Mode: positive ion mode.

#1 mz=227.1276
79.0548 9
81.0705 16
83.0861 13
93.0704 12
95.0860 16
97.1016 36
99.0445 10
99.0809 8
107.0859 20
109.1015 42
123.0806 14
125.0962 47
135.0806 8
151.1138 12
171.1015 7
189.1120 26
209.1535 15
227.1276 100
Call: Composition C12H19O4+; not identified further. Possibly formed in the source. It comes off at 238 s.
Peak assignments: 79.0548: C6H7+ | 81.0705: C6H9+ | 83.0861: C6H11+ | 93.0704: C7H9+ | 95.0860: C7H11+ | 97.1016: C7H13+ | 99.0445: C5H7O2+ | 99.0809: C6H11O+ | 107.0859: C8H11+ | 109.1015: C8H13+ | 135.0806: C9H11O+ (loss of C3H8O3) | 171.1015: C9H15O3+ (loss of C3H4O) | 189.1120: C9H17O4+ (loss of C3H2) | 227.1276: precursor

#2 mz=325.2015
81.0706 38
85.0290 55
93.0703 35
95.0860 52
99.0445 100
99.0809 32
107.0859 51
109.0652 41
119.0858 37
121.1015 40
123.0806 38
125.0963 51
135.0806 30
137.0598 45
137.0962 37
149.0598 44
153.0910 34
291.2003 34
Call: Likely formula C18H28O5 ([M+H]+, ion C18H29O5+). It comes off at 237 s.
Peak assignments: 81.0706: C6H9+ | 85.0290: C4H5O2+ | 93.0703: C7H9+ | 95.0860: C7H11+ | 99.0445: C5H7O2+ | 99.0809: C6H11O+ | 107.0859: C8H11+ | 109.0652: C7H9O+ | 119.0858: C9H11+ | 121.1015: C9H13+ | 135.0806: C9H11O+ | 137.0598: C8H9O2+ | 137.0962: C9H13O+ | 149.0598: C9H9O2+ | 153.0910: C9H13O2+
Ranked candidates for C18H28O5 [M+H]+: Hymeglusin, CC(=CC(=O)O)C=C(C)CC(C)CCCCC1OC(=O)C1CO (0.09) | CC12CC3OCCCC3OC1CC1OC3CCCOC3CC1O2 (0.05) | other (0.86)

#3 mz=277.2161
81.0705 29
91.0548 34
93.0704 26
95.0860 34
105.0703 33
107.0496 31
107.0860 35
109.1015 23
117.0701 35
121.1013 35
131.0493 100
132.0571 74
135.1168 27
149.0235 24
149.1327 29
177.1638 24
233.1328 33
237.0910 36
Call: Composition C18H29O2+; not identified further. It comes off at 262 s.
Peak assignments: 81.0705: C6H9+ | 91.0548: C7H7+ | 93.0704: C7H9+ | 95.0860: C7H11+ | 105.0703: C8H9+ | 107.0496: C7H7O+ | 107.0860: C8H11+ | 109.1015: C8H13+ | 117.0701: C9H9+ | 121.1013: C9H13+ | 131.0493: C9H7O+ | 132.0571: C9H8O+• | 135.1168: C10H15+ | 149.1327: C11H17+ | 177.1638: C13H21+

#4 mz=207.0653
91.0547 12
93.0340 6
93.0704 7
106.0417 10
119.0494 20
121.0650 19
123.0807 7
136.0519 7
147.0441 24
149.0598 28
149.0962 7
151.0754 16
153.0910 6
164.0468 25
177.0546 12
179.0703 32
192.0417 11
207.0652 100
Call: Composition C11H11O4+; not identified further. It comes off at 238 s.
Peak assignments: 91.0547: C7H7+ | 93.0340: C6H5O+ | 93.0704: C7H9+ | 106.0417: C7H6O+• | 119.0494: C8H7O+ (loss of C3H4O3) | 121.0650: C8H9O+ (loss of C3H2O3) | 136.0519: C8H8O2+• | 147.0441: C9H7O2+ (loss of C2H4O2) | 149.0598: C9H9O2+ (loss of C2H2O2) | 151.0754: C9H11O2+ (loss of C2O2) | 164.0468: C9H8O3+• | 177.0546: C10H9O3+ (loss of CH2O) | 179.0703: C10H11O3+ (loss of CO) | 192.0417: C10H8O4+• | 207.0652: precursor

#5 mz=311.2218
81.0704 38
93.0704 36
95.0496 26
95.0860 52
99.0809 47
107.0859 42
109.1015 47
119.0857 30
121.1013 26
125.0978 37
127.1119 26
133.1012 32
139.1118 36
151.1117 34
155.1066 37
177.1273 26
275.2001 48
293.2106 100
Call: Composition C18H31O4+; not identified further. It comes off at 253 s.
Peak assignments: 81.0704: C6H9+ | 93.0704: C7H9+ | 95.0496: C6H7O+ | 95.0860: C7H11+ | 99.0809: C6H11O+ | 107.0859: C8H11+ | 109.1015: C8H13+ | 119.0857: C9H11+ | 121.1013: C9H13+ | 127.1119: C8H15O+ | 133.1012: C10H13+ | 139.1118: C9H15O+ | 151.1117: C10H15O+ | 155.1066: C9H15O2+ | 177.1273: C12H17O+ | 275.2001: C18H27O2+ (loss of 2 H2O) | 293.2106: C18H29O3+ (loss of H2O)

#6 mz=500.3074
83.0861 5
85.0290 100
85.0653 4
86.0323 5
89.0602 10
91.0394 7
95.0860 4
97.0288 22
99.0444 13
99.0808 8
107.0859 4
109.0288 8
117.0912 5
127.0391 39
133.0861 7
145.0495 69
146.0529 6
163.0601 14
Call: Likely formula C22H42O11 ([M+NH4]+, ion C22H46NO11+). It comes off at 241 s.
Peak assignments: 83.0861: C6H11+ | 85.0290: C4H5O2+ | 85.0653: C5H9O+ | 89.0602: C4H9O2+ | 91.0394: C3H7O3+ | 95.0860: C7H11+ | 97.0288: C5H5O2+ | 99.0444: C5H7O2+ | 99.0808: C6H11O+ | 107.0859: C8H11+ | 109.0288: C6H5O2+ | 117.0912: C6H13O2+ | 127.0391: C6H7O3+ | 133.0861: C6H13O3+ | 145.0495: C6H9O4+ | 163.0601: C6H11O5+

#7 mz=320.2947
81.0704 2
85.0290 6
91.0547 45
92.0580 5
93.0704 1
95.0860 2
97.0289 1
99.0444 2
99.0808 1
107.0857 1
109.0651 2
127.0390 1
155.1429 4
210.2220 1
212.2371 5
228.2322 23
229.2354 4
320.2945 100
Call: Likely formula C21H38NO ([M]+, ion C21H38NO+). Likely class: Benzene and substituted derivatives. It comes off at 243 s.
Peak assignments: 81.0704: C6H9+ | 91.0547: C7H7+ | 95.0860: C7H11+ | 155.1429: C10H19O+ | 212.2371: C14H30N+ | 228.2322: C14H30NO+ (loss of C7H8) | 320.2945: precursor
Ranked candidates for C21H38NO [M]+: benzyl-(2-hydroxydodecyl)-dimethylazanium, CCCCCCCCCCC(O)C[N+](C)(C)Cc1ccccc1 (0.09) | benzyl-(12-hydroxydodecyl)-dimethylazanium, C[N+](C)(CCCCCCCCCCCCO)Cc1ccccc1 (0.05) | other (0.86)

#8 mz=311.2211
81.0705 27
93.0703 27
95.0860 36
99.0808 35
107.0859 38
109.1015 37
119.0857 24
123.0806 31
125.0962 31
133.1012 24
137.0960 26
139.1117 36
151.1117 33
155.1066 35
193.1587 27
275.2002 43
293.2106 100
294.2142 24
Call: Composition C18H31O4+; not identified further. It comes off at 247 s.
Peak assignments: 81.0705: C6H9+ | 93.0703: C7H9+ | 95.0860: C7H11+ | 99.0808: C6H11O+ | 107.0859: C8H11+ | 109.1015: C8H13+ | 119.0857: C9H11+ | 133.1012: C10H13+ | 137.0960: C9H13O+ | 139.1117: C9H15O+ | 151.1117: C10H15O+ | 155.1066: C9H15O2+ | 193.1587: C13H21O+ | 275.2002: C18H27O2+ (loss of 2 H2O) | 293.2106: C18H29O3+ (loss of H2O)

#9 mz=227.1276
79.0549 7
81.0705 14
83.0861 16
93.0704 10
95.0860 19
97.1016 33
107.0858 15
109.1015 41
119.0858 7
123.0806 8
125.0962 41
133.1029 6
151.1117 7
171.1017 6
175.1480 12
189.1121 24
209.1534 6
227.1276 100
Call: Composition C12H19O4+; not identified further. Possibly formed in the source. It comes off at 243 s.
Peak assignments: 79.0549: C6H7+ | 81.0705: C6H9+ | 83.0861: C6H11+ | 93.0704: C7H9+ | 95.0860: C7H11+ | 97.1016: C7H13+ | 107.0858: C8H11+ | 109.1015: C8H13+ | 119.0858: C9H11+ | 151.1117: C10H15O+ (loss of C2H4O3) | 171.1017: C9H15O3+ (loss of C3H4O) | 189.1121: C9H17O4+ (loss of C3H2) | 227.1276: precursor

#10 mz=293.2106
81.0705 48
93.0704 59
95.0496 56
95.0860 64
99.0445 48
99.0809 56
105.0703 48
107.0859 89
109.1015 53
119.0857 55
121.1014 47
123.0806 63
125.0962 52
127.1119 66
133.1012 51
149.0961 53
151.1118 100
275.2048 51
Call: Not annotated. It comes off at 247 s.

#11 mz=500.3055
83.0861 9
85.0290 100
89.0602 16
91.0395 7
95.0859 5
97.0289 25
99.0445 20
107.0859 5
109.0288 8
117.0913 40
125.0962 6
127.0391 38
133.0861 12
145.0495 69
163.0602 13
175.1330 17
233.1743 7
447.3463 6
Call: Likely formula C22H42O11 ([M+NH4]+, ion C22H46NO11+). It comes off at 235 s.
Peak assignments: 83.0861: C6H11+ | 85.0290: C4H5O2+ | 89.0602: C4H9O2+ | 91.0395: C3H7O3+ | 95.0859: C7H11+ | 97.0289: C5H5O2+ | 99.0445: C5H7O2+ | 107.0859: C8H11+ | 109.0288: C6H5O2+ | 117.0913: C6H13O2+ | 127.0391: C6H7O3+ | 133.0861: C6H13O3+ | 145.0495: C6H9O4+ | 163.0602: C6H11O5+ | 175.1330: C9H19O3+ | 233.1743: C12H25O4+

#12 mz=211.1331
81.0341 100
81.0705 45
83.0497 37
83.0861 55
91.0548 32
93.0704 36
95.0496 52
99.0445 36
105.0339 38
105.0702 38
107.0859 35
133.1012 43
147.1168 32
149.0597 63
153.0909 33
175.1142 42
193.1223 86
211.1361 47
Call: Composition C12H19O3+; not identified further. It comes off at 249 s.
Peak assignments: 81.0341: C5H5O+ | 81.0705: C6H9+ | 83.0497: C5H7O+ | 83.0861: C6H11+ | 91.0548: C7H7+ | 93.0704: C7H9+ | 95.0496: C6H7O+ | 99.0445: C5H7O2+ | 105.0339: C7H5O+ | 105.0702: C8H9+ | 107.0859: C8H11+ | 133.1012: C10H13+ (loss of C2H6O3) | 147.1168: C11H15+ (loss of CH2O2 + H2O) | 149.0597: C9H9O2+ (loss of C3H10O) | 153.0909: C9H13O2+ (loss of C3H6O) | 193.1223: C12H17O2+ (loss of H2O)

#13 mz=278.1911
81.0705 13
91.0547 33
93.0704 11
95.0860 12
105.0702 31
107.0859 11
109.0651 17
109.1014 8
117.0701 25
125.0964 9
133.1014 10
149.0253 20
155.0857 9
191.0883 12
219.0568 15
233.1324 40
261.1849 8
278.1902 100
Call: Composition C20H24N+; not identified further. It comes off at 250 s.
Peak assignments: 81.0705: C6H9+ | 91.0547: C7H7+ | 93.0704: C7H9+ | 95.0860: C7H11+ | 105.0702: C8H9+ | 107.0859: C8H11+ | 109.1014: C8H13+ | 117.0701: C9H9+ | 133.1014: C10H13+ | 155.0857: C12H11+ | 233.1324: C18H17+ (loss of C2H7N) | 278.1902: precursor

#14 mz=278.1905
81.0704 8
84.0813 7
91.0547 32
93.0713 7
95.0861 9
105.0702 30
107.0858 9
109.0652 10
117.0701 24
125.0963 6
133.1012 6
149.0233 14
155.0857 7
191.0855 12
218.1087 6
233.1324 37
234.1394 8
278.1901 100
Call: Composition C20H24N+; not identified further. Likely class: Dibenzocycloheptenes. It comes off at 242 s.
Peak assignments: 81.0704: C6H9+ | 84.0813: C5H10N+ | 91.0547: C7H7+ | 95.0861: C7H11+ | 105.0702: C8H9+ | 107.0858: C8H11+ | 117.0701: C9H9+ | 133.1012: C10H13+ | 155.0857: C12H11+ | 191.0855: C15H11+ (loss of C5H13N) | 218.1087: C17H14+• | 233.1324: C18H17+ (loss of C2H7N) | 234.1394: C18H18+• | 278.1901: precursor

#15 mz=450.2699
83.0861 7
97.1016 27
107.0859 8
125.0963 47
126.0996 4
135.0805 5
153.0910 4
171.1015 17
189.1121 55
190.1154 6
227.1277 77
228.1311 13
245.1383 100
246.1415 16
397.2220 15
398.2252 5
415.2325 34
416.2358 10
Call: Best ion formula, uncertain: C21H40NO9+. It comes off at 239 s.
Peak assignments: 83.0861: C6H11+ | 97.1016: C7H13+ | 107.0859: C8H11+ | 135.0805: C9H11O+ | 153.0910: C9H13O2+ | 171.1015: C9H15O3+ | 189.1121: C9H17O4+ | 227.1277: C12H19O4+ | 245.1383: C12H21O5+ | 397.2220: C21H33O7+ (loss of 2 H2O + NH3) | 415.2325: C21H35O8+ (loss of H2O + NH3)

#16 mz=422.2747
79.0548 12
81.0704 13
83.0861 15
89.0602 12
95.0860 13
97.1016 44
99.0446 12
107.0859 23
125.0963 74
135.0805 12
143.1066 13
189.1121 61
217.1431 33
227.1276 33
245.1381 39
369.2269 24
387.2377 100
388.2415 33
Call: Likely formula C20H36O8 ([M+NH4]+, ion C20H40NO8+). It comes off at 234 s.
Peak assignments: 79.0548: C6H7+ | 81.0704: C6H9+ | 83.0861: C6H11+ | 89.0602: C4H9O2+ | 95.0860: C7H11+ | 97.1016: C7H13+ | 99.0446: C5H7O2+ | 107.0859: C8H11+ | 135.0805: C9H11O+ | 143.1066: C8H15O2+ | 189.1121: C9H17O4+ | 217.1431: C11H21O4+ | 227.1276: C12H19O4+ | 245.1381: C12H21O5+ | 369.2269: C20H33O6+ (loss of 2 H2O + NH3) | 387.2377: C20H35O7+ (loss of H2O + NH3)

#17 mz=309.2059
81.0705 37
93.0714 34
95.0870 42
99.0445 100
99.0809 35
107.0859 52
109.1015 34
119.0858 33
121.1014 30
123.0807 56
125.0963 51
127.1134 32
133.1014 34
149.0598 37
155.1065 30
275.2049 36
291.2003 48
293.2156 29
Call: Composition C18H29O4+; not identified further. It comes off at 241 s.
Peak assignments: 81.0705: C6H9+ | 99.0445: C5H7O2+ | 99.0809: C6H11O+ | 107.0859: C8H11+ | 109.1015: C8H13+ | 119.0858: C9H11+ | 121.1014: C9H13+ | 133.1014: C10H13+ | 149.0598: C9H9O2+ | 155.1065: C9H15O2+

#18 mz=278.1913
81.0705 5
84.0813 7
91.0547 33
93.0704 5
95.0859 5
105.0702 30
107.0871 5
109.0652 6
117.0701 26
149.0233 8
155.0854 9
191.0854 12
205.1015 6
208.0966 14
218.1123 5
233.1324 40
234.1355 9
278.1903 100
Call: Composition C20H24N+; not identified further. Likely class: Dibenzocycloheptenes. It comes off at 237 s.
Peak assignments: 81.0705: C6H9+ | 84.0813: C5H10N+ | 91.0547: C7H7+ | 93.0704: C7H9+ | 95.0859: C7H11+ | 105.0702: C8H9+ | 117.0701: C9H9+ | 155.0854: C12H11+ | 191.0854: C15H11+ (loss of C5H13N) | 205.1015: C16H13+ (loss of C4H11N) | 233.1324: C18H17+ (loss of C2H7N) | 278.1903: precursor

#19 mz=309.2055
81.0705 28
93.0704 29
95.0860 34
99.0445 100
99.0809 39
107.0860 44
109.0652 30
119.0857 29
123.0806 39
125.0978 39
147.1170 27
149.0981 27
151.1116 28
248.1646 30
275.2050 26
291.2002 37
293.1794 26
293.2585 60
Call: Composition C18H29O4+; not identified further. It comes off at 234 s.
Peak assignments: 81.0705: C6H9+ | 93.0704: C7H9+ | 95.0860: C7H11+ | 99.0445: C5H7O2+ | 99.0809: C6H11O+ | 107.0860: C8H11+ | 109.0652: C7H9O+ | 119.0857: C9H11+ | 147.1170: C11H15+ | 151.1116: C10H15O+

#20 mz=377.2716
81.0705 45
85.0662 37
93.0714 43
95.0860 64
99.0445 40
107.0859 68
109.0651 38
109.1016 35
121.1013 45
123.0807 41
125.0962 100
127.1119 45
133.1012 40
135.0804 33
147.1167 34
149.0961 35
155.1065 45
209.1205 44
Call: Formula only (level 4): ion C20H41O4S+; adduct uncertain. It comes off at 253 s.
Peak assignments: 81.0705: C6H9+ | 95.0860: C7H11+ | 99.0445: C5H7O2+ | 107.0859: C8H11+ | 109.0651: C7H9O+ | 109.1016: C8H13+ | 121.1013: C9H13+ | 127.1119: C8H15O+ | 133.1012: C10H13+ | 135.0804: C9H11O+ | 147.1167: C11H15+ | 149.0961: C10H13O+ | 155.1065: C9H15O2+ | 209.1205: C9H21O3S+

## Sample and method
Listed for the study as a whole: Homo sapiens, environmental samples
Acquired on: Orbitrap (Q-Exactive)
Study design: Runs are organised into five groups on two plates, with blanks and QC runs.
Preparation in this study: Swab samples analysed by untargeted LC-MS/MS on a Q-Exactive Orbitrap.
Material: swab
Accession: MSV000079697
